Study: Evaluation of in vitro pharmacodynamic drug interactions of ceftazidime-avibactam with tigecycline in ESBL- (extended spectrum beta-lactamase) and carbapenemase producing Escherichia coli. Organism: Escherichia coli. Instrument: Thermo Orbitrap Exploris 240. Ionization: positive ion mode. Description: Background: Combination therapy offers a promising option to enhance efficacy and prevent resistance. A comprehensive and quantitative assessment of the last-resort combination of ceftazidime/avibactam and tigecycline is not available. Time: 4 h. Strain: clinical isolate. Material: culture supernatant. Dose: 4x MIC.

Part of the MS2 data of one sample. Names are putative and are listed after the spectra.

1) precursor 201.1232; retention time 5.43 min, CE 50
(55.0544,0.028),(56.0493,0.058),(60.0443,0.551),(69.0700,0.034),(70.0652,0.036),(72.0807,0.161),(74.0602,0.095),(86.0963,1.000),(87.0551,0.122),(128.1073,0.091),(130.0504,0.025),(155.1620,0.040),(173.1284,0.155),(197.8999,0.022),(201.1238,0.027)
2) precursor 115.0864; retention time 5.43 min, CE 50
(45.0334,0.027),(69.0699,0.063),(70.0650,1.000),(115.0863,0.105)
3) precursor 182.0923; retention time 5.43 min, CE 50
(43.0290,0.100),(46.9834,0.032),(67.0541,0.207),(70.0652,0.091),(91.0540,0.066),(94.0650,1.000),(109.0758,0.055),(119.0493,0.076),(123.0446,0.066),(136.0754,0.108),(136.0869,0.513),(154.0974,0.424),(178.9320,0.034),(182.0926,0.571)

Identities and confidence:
1 (201.1232): Fragment formulas: 173.1284 C8H17N2O2+, 86.0963 C5H12N+, 72.0807 C4H10N+, 60.0443 C2H6NO+. The ion is C9H17N2O3+. Class: Carboxylic acids and derivatives. (p = 1.00)
2 (115.0864): The ion is C5H11N2O+. Class: Carboxylic acids and derivatives. Possibly formed in the source. (p = 1.00)
3 (182.0923): Ion C8H12N3O2+, likely [M+H]+ of C8H11N3O2; structure open. Class: Diazines.
Candidates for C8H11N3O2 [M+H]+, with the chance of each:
2-amino-6-propan-2-ylpyrimidine-4-carboxylic acid, CC(C)c1cc(C(=O)O)nc(N)n1, p=31%
CCCc1cc(C(=O)O)nc(N)n1 (in silico), p=5%
something else, p=64%
